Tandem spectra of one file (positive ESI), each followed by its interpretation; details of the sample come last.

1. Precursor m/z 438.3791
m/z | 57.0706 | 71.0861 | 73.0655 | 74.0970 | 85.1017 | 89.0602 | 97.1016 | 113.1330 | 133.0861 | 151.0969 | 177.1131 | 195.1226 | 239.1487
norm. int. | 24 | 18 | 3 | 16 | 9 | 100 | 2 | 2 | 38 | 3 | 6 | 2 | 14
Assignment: Likely formula C23H48O6 ([M+NH4]+, ion C23H52NO6+). Elutes at 10.7 min.
Assigned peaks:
57.0706 C4H9+
71.0861 C5H11+
85.1017 C6H13+
239.1487 C10H23O6+
Structure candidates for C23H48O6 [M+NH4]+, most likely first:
2-[2-[2-[2-(2-tridecoxyethoxy)ethoxy]ethoxy]ethoxy]ethanol, CCCCCCCCCCCCCOCCOCCOCCOCCOCCO: 30%
something else: 70%

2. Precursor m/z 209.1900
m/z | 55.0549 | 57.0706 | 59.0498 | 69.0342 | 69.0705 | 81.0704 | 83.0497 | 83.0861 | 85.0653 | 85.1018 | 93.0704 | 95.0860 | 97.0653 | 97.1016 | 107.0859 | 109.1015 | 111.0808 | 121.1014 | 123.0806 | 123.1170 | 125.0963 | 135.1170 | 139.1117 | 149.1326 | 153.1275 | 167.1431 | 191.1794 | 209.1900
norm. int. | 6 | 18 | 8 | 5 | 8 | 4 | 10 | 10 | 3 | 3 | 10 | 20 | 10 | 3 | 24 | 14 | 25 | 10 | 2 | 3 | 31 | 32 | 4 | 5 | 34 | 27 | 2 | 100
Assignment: Ion formula C14H25O+; adduct and structure open. Elutes at 10.5 min.
Assigned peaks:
55.0549 C4H7+
57.0706 C4H9+
59.0498 C3H7O+
69.0342 C4H5O+
69.0705 C5H9+
81.0704 C6H9+
83.0497 C5H7O+
83.0861 C6H11+
85.0653 C5H9O+
85.1018 C6H13+
93.0704 C7H9+
95.0860 C7H11+
97.0653 C6H9O+
97.1016 C7H13+
107.0859 C8H11+
109.1015 C8H13+
111.0808 C7H11O+ loss of C7H14
121.1014 C9H13+ loss of C5H12O
123.0806 C8H11O+ loss of C6H14
123.1170 C9H15+ loss of C5H10O
125.0963 C8H13O+ loss of C6H12
135.1170 C10H15+ loss of C4H10O
139.1117 C9H15O+ loss of C5H10
149.1326 C11H17+ loss of C3H8O
153.1275 C10H17O+ loss of C4H8
167.1431 C11H19O+ loss of C3H6
191.1794 C14H23+ loss of H2O
209.1900 precursor
Structure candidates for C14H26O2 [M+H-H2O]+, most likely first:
2,4,7,9-Tetramethyl-5-decyne-4,7-diol, CC(C)CC(C)(O)C#CC(C)(O)CC(C)C: 30%
something else: 70%

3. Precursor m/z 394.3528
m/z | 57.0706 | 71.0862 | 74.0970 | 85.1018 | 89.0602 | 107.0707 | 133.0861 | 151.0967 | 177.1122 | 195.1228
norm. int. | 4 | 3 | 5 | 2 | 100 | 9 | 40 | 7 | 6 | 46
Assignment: Likely formula C21H44O5 ([M+NH4]+, ion C21H48NO5+). Likely class: Organooxygen compounds. Elutes at 10.6 min.
Assigned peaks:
57.0706 C4H9+
107.0707 C4H11O3+
151.0967 C6H15O4+
195.1228 C8H19O5+
Structure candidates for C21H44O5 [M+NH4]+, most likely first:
2-[2-[2-(2-tridecoxyethoxy)ethoxy]ethoxy]ethanol, CCCCCCCCCCCCCOCCOCCOCCOCCO: 13%
2-[2-[2-(2-tridecan-7-yloxyethoxy)ethoxy]ethoxy]ethanol, CCCCCCC(CCCCCC)OCCOCCOCCOCCO: 6%
CCCCCCCCCCCC(C)OCCOCCOCCOCCO (in silico): 4%
something else: 77%

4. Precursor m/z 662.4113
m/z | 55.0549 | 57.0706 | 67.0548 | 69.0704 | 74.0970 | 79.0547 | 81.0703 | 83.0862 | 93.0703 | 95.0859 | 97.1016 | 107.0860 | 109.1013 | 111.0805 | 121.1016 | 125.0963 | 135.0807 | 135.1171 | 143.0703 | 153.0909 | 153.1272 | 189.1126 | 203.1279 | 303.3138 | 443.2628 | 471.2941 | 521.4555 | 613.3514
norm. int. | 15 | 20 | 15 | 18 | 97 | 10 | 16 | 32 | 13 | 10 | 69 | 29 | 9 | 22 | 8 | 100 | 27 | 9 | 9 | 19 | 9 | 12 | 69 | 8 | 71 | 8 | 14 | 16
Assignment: Ion formula C33H60NO12+; adduct and structure open. Elutes at 10.6 min.
Assigned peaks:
55.0549 C4H7+
57.0706 C4H9+
67.0548 C5H7+
69.0704 C5H9+
79.0547 C6H7+
81.0703 C6H9+
83.0862 C6H11+
93.0703 C7H9+
95.0859 C7H11+
97.1016 C7H13+
107.0860 C8H11+
109.1013 C8H13+
111.0805 C7H11O+
121.1016 C9H13+
125.0963 C8H13O+
135.0807 C9H11O+
135.1171 C10H15+
143.0703 C7H11O3+
153.0909 C9H13O2+
153.1272 C10H17O+
189.1126 C9H17O4+
203.1279 C10H19O4+

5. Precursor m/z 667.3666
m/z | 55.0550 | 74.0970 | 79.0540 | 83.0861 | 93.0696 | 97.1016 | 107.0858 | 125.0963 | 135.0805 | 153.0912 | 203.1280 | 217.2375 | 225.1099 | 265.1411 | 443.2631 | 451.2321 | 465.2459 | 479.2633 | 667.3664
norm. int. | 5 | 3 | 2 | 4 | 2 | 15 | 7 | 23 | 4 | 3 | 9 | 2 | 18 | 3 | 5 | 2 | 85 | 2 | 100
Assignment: Likely formula C33H56O12 ([M+Na]+, ion C33H56NaO12+). Elutes at 10.6 min.
Assigned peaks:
55.0550 C4H7+
83.0861 C6H11+
97.1016 C7H13+
107.0858 C8H11+
125.0963 C8H13O+
135.0805 C9H11O+
203.1280 C10H19O4+
225.1099 C10H18NaO4+
443.2631 C21H40NaO8+
465.2459 C23H38NaO8+
667.3664 precursor
Structure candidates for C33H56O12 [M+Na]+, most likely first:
COC(=O)CCCCCCCC(=O)OCC(COC(=O)CCCCCCCC(=O)OC)OC(=O)CCCCCCCC(=O)OC (in silico): 20%
something else: 80%

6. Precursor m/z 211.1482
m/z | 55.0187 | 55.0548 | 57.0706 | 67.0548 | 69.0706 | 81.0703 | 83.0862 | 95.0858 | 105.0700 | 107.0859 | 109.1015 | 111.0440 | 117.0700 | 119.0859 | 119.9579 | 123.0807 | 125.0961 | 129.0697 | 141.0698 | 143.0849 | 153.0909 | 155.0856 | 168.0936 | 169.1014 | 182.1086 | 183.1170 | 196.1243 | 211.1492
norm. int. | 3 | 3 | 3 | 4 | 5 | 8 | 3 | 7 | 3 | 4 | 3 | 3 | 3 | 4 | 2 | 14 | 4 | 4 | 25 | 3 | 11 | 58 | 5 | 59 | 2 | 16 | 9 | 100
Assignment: Ion formula C16H19+; adduct and structure open. Elutes at 10.6 min.
Assigned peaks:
55.0548 C4H7+
57.0706 C4H9+
67.0548 C5H7+
69.0706 C5H9+
81.0703 C6H9+
83.0862 C6H11+
95.0858 C7H11+
105.0700 C8H9+
107.0859 C8H11+
109.1015 C8H13+
117.0700 C9H9+ loss of C7H10
119.0859 C9H11+ loss of C7H8
129.0697 C10H9+ loss of C6H10
141.0698 C11H9+ loss of C5H10
155.0856 C12H11+ loss of C4H8
169.1014 C13H13+ loss of C3H6
183.1170 C14H15+ loss of C2H4
196.1243 C15H16+•
211.1492 precursor

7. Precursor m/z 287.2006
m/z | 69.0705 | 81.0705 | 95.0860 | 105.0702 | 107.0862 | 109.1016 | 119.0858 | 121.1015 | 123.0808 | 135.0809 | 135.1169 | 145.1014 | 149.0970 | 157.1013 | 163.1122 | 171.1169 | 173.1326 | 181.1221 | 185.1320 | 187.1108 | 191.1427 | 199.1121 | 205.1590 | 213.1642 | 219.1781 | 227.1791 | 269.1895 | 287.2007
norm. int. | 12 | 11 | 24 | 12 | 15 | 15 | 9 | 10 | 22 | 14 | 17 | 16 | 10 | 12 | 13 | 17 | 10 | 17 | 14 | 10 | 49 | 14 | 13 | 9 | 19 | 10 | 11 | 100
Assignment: Ion formula C19H27O2+; adduct and structure open. Elutes at 10.6 min.
Assigned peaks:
69.0705 C5H9+
81.0705 C6H9+
95.0860 C7H11+
105.0702 C8H9+
107.0862 C8H11+
109.1016 C8H13+
119.0858 C9H11+
121.1015 C9H13+
123.0808 C8H11O+
135.0809 C9H11O+
135.1169 C10H15+
145.1014 C11H13+
149.0970 C10H13O+
157.1013 C12H13+
163.1122 C11H15O+
171.1169 C13H15+
173.1326 C13H17+
181.1221 C11H17O2+
185.1320 C14H17+
191.1427 C13H19O+ loss of C6H8O
199.1121 C14H15O+ loss of C5H12O
205.1590 C14H21O+ loss of C5H6O
213.1642 C16H21+ loss of C3H6O2
227.1791 C17H23+ loss of C2H4O2
287.2007 precursor

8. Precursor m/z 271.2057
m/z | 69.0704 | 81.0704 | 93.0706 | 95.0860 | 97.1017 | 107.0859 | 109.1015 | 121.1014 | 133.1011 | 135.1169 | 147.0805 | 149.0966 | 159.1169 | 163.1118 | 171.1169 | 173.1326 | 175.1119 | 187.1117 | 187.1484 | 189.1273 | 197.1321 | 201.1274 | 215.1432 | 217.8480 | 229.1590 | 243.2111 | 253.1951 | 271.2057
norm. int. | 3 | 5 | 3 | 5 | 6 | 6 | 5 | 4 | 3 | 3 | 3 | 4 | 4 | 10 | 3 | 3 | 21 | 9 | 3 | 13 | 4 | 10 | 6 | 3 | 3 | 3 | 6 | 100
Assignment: Ion formula C19H27O+; adduct and structure open. Elutes at 10.6 min.
Assigned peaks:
69.0704 C5H9+
81.0704 C6H9+
93.0706 C7H9+
95.0860 C7H11+
97.1017 C7H13+
107.0859 C8H11+
109.1015 C8H13+
121.1014 C9H13+
133.1011 C10H13+
135.1169 C10H15+
147.0805 C10H11O+
149.0966 C10H13O+
159.1169 C12H15+
163.1118 C11H15O+
171.1169 C13H15+
173.1326 C13H17+ loss of C6H10O
175.1119 C12H15O+ loss of C7H12
187.1117 C13H15O+ loss of C6H12
187.1484 C14H19+ loss of C5H8O
189.1273 C13H17O+ loss of C6H10
197.1321 C15H17+ loss of C4H10O
201.1274 C14H17O+ loss of C5H10
215.1432 C15H19O+ loss of C4H8
229.1590 C16H21O+ loss of C3H6
243.2111 C18H27+ loss of CO
253.1951 C19H25+ loss of H2O
271.2057 precursor

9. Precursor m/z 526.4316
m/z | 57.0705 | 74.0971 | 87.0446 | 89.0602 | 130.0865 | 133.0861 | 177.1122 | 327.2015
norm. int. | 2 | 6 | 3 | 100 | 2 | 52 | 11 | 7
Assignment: Likely formula C27H56O8 ([M+NH4]+, ion C27H60NO8+). Likely class: Organooxygen compounds. Elutes at 10.6 min.
Assigned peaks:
327.2015 C14H31O8+
Structure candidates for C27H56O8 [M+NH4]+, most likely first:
CCCCCCCCCCCCCOCCOCCOCCOCCOCCOCCOCCO: 19%
CCCCCCCCCCCC(C)OCCOCCOCCOCCOCCOCCOCCO (in silico): 10%
something else: 71%

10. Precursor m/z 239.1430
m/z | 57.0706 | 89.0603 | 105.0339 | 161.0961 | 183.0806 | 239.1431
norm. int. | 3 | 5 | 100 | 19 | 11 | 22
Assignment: Ion formula C17H19O+; adduct and structure open. Likely class: Benzene and substituted derivatives. Elutes at 10.4 min.
Assigned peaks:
105.0339 C7H5O+
161.0961 C11H13O+ loss of C6H6
183.0806 C13H11O+ loss of C4H8
239.1431 precursor

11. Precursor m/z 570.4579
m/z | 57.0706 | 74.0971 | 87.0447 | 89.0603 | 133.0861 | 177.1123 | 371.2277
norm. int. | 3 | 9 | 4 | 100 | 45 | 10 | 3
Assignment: Likely formula C29H60O9 ([M+NH4]+, ion C29H64NO9+). Likely class: Organooxygen compounds. Elutes at 10.6 min.
Assigned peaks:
89.0603 C4H9O2+
133.0861 C6H13O3+
177.1123 C8H17O4+
Structure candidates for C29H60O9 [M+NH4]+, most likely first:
CCCCCCCCCCCC(C)OCCOCCOCCOCCOCCOCCOCCOCCO: 26%
CCCCCCCCCCCCCOCCOCCOCCOCCOCCOCCOCCOCCO: 14%
CCCCCCCCCCC(CC)OCCOCCOCCOCCOCCOCCOCCOCCO (in silico): 4%
CCCCCCC(CCCCCC)OCCOCCOCCOCCOCCOCCOCCOCCO (in silico): 3%
something else: 53%

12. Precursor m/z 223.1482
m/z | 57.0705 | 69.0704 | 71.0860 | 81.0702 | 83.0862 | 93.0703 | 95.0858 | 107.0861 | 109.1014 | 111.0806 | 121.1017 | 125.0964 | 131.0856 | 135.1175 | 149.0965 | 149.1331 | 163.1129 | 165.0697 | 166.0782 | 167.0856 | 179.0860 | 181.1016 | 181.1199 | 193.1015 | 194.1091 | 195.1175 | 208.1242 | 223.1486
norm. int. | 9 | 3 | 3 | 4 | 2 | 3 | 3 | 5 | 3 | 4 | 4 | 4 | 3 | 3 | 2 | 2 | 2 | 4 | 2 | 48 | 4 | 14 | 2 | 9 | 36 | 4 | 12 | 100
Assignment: Ion formula C17H19+; adduct and structure open. Elutes at 10.6 min.
Assigned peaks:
57.0705 C4H9+
69.0704 C5H9+
71.0860 C5H11+
81.0702 C6H9+
83.0862 C6H11+
93.0703 C7H9+
95.0858 C7H11+
107.0861 C8H11+
109.1014 C8H13+
121.1017 C9H13+
131.0856 C10H11+ loss of C7H8
135.1175 C10H15+ loss of C7H4
165.0697 C13H9+ loss of C4H10
167.0856 C13H11+ loss of C4H8
179.0860 C14H11+ loss of C3H8
181.1016 C14H13+ loss of C3H6
193.1015 C15H13+ loss of C2H6
194.1091 C15H14+•
195.1175 C15H15+ loss of C2H4
208.1242 C16H16+•
223.1486 precursor

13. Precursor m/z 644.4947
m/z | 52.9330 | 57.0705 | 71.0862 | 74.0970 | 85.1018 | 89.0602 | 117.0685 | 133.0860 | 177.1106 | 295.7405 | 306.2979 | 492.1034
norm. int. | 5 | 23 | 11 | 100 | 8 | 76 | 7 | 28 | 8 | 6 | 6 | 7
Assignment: Ion formula C32H70NO11+; adduct and structure open. Likely class: Organooxygen compounds. Elutes at 10.4 min.
Assigned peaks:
57.0705 C4H9+
71.0862 C5H11+
85.1018 C6H13+
89.0602 C4H9O2+
133.0860 C6H13O3+

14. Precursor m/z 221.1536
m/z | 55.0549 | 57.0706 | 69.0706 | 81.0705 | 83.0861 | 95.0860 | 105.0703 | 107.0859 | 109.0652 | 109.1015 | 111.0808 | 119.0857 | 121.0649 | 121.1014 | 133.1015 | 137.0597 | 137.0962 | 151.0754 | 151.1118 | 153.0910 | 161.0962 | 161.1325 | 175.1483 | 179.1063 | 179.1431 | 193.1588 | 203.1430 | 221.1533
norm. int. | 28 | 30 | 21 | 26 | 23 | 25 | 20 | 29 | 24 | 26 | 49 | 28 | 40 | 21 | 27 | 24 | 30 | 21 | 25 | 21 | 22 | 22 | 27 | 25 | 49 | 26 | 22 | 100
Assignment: Ion formula C14H21O2+; adduct and structure open. Elutes at 10.4 min.
Assigned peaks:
55.0549 C4H7+
57.0706 C4H9+
69.0706 C5H9+
81.0705 C6H9+
83.0861 C6H11+
95.0860 C7H11+
105.0703 C8H9+
107.0859 C8H11+
109.0652 C7H9O+
109.1015 C8H13+
111.0808 C7H11O+
119.0857 C9H11+
121.0649 C8H9O+
121.1014 C9H13+
133.1015 C10H13+ loss of C4H8O2
137.0597 C8H9O2+ loss of C6H12
137.0962 C9H13O+ loss of C5H8O
151.0754 C9H11O2+ loss of C5H10
151.1118 C10H15O+ loss of C4H6O
153.0910 C9H13O2+ loss of C5H8
161.0962 C11H13O+ loss of C3H8O
161.1325 C12H17+ loss of C2H4O2
175.1483 C13H19+ loss of CH2O2
179.1063 C11H15O2+ loss of C3H6
179.1431 C12H19O+ loss of C2H2O
193.1588 C13H21O+ loss of CO
203.1430 C14H19O+ loss of H2O
221.1533 precursor

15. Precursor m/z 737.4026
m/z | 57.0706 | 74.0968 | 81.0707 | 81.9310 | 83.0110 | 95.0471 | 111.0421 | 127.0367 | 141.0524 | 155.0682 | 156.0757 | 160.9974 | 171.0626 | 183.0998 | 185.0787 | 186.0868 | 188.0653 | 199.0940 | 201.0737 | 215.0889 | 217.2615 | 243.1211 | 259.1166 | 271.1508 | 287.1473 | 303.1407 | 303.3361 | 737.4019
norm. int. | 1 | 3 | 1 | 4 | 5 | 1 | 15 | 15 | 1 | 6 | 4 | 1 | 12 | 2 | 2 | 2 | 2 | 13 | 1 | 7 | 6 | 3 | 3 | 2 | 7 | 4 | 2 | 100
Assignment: No confident match or formula. Elutes at 10.5 min.

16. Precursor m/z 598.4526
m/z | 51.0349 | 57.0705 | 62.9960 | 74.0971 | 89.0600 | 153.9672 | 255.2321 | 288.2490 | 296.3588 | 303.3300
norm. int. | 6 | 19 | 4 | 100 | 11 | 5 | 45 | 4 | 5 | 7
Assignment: Ion formula C30H64NO10+; adduct and structure open. Elutes at 10.7 min.
Assigned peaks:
57.0705 C4H9+
89.0600 C4H9O2+
255.2321 C16H31O2+

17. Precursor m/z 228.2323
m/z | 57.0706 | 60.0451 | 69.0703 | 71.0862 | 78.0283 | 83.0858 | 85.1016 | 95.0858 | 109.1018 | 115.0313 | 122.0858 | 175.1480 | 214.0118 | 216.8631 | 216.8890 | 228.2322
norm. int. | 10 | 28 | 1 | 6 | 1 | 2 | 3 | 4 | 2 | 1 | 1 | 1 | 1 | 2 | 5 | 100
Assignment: Ion formula C14H30NO+; adduct and structure open. Elutes at 10.6 min.
Assigned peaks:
57.0706 C4H9+
60.0451 C2H6NO+
69.0703 C5H9+
71.0862 C5H11+
83.0858 C6H11+
85.1016 C6H13+
95.0858 C7H11+
109.1018 C8H13+
228.2322 precursor
Structure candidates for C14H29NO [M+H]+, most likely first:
N-dodecylacetamide, CCCCCCCCCCCCNC(C)=O: 13%
something else: 87%

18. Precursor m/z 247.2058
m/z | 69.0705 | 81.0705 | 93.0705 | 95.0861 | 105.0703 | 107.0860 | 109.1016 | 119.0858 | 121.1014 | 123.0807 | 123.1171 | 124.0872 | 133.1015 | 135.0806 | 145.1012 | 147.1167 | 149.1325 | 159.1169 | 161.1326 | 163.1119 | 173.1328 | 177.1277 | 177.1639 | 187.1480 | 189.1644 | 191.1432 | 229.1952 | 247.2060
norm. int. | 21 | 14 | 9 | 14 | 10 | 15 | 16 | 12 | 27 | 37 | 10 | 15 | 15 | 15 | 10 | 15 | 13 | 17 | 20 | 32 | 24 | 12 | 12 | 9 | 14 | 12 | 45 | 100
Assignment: Ion formula C17H27O+; adduct and structure open. Likely class: Prenol lipids. Elutes at 10.7 min.
Assigned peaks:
69.0705 C5H9+
81.0705 C6H9+
93.0705 C7H9+
95.0861 C7H11+
105.0703 C8H9+
107.0860 C8H11+
109.1016 C8H13+
119.0858 C9H11+
121.1014 C9H13+
123.0807 C8H11O+
123.1171 C9H15+
133.1015 C10H13+
135.0806 C9H11O+
145.1012 C11H13+
147.1167 C11H15+
149.1325 C11H17+ loss of C6H10O
159.1169 C12H15+ loss of C5H12O
161.1326 C12H17+ loss of C5H10O
163.1119 C11H15O+ loss of C6H12
173.1328 C13H17+ loss of C4H10O
177.1277 C12H17O+ loss of C5H10
177.1639 C13H21+ loss of C4H6O
187.1480 C14H19+ loss of C3H8O
189.1644 C14H21+ loss of C3H6O
191.1432 C13H19O+ loss of C4H8
229.1952 C17H25+ loss of H2O
247.2060 precursor
Structure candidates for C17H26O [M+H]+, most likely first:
Acetylcedrene, CC(=O)C1=C(C)C2CC3(C1)C(C)CCC3C2(C)C: 9%
C=C1CCC23CC1C(C)(C)C2C(C(C)=O)CC3C: 4%
something else: 87%

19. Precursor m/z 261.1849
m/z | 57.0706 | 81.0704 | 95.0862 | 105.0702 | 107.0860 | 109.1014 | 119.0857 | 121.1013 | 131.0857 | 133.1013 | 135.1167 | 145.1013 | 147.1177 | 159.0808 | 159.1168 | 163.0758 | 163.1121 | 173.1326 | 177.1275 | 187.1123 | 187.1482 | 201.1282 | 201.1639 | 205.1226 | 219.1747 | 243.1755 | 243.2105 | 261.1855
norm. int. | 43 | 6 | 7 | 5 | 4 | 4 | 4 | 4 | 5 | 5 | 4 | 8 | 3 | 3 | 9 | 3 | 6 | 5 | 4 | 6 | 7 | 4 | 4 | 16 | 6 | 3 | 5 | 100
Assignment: Ion formula C17H25O2+; adduct and structure open. Elutes at 10.4 min.
Assigned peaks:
57.0706 C4H9+
81.0704 C6H9+
95.0862 C7H11+
105.0702 C8H9+
107.0860 C8H11+
109.1014 C8H13+
119.0857 C9H11+
121.1013 C9H13+
131.0857 C10H11+
133.1013 C10H13+
135.1167 C10H15+
145.1013 C11H13+
147.1177 C11H15+
159.0808 C11H11O+
159.1168 C12H15+
163.0758 C10H11O2+ loss of C7H14
163.1121 C11H15O+ loss of C6H10O
173.1326 C13H17+ loss of C4H8O2
177.1275 C12H17O+ loss of C5H8O
187.1123 C13H15O+ loss of C4H10O
187.1482 C14H19+ loss of C3H6O2
201.1282 C14H17O+ loss of C3H8O
201.1639 C15H21+ loss of C2H4O2
205.1226 C13H17O2+ loss of C4H8
219.1747 C15H23O+ loss of C2H2O
243.1755 C17H23O+ loss of H2O
261.1855 precursor

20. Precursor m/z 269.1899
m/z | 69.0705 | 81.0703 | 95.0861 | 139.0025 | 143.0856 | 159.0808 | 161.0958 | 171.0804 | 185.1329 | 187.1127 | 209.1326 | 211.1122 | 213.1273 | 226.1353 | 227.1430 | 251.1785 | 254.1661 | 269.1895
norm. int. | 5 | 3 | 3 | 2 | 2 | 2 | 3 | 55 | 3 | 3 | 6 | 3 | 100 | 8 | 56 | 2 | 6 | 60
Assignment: Ion formula C19H25O+; adduct and structure open. Elutes at 10.5 min.
Assigned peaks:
69.0705 C5H9+
171.0804 C12H11O+ loss of C7H14
209.1326 C16H17+ loss of C3H8O
213.1273 C15H17O+ loss of C4H8
227.1430 C16H19O+ loss of C3H6
269.1895 precursor

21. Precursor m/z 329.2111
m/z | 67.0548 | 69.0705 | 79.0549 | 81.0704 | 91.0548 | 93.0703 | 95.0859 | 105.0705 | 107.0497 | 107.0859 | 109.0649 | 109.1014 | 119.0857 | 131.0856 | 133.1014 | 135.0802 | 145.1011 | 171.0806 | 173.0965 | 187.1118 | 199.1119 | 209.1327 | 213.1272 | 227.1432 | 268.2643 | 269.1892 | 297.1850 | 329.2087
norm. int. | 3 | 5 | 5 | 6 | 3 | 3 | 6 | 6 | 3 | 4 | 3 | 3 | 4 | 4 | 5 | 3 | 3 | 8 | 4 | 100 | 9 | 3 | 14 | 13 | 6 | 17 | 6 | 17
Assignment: Ion formula C21H29O3+; adduct and structure open. Elutes at 10.5 min.
Assigned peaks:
69.0705 C5H9+
79.0549 C6H7+
81.0704 C6H9+
95.0859 C7H11+
105.0705 C8H9+
107.0859 C8H11+
119.0857 C9H11+
131.0856 C10H11+
133.1014 C10H13+
171.0806 C12H11O+
187.1118 C13H15O+
199.1119 C14H15O+
213.1272 C15H17O+
227.1432 C16H19O+
297.1850 C20H25O2+ loss of CH4O
329.2087 precursor

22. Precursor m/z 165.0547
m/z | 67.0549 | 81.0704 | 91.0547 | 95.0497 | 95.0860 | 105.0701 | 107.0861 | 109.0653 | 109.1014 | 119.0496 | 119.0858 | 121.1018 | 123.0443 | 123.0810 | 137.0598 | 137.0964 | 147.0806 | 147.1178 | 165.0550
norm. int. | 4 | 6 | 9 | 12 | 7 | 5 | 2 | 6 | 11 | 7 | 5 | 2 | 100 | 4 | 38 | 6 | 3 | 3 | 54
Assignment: Level 3: related to the [M+H-H2O]+ ion of 3-(2-hydroxyphenyl)propanoate, O=C(O)CCc1ccccc1O, with +O (+15.9949 Da). Ion formula C9H9O3+. Likely change: an extra oxygen (hydroxylated or oxidized form). Treat the relationship as a lead only. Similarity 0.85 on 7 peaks. Elutes at 10.5 min.
Assigned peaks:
91.0547 C7H7+ loss of C2H2O3
95.0497 C6H7O+ loss of C3H2O2
109.0653 C7H9O+ loss of C2O2
119.0496 C8H7O+ loss of CH2O2
123.0443 C7H7O2+ loss of C2H2O
137.0598 C8H9O2+ loss of CO
165.0550 precursor

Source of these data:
Source given for the study: environmental samples
Acquired on: Q Exactive HF
Preparation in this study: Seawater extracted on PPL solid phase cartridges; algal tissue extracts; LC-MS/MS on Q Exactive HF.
Material: seawater dissolved organic matter
Water position: Benthos
Extract: PPL solid phase extraction
Setting: kelp forest site 1
Title: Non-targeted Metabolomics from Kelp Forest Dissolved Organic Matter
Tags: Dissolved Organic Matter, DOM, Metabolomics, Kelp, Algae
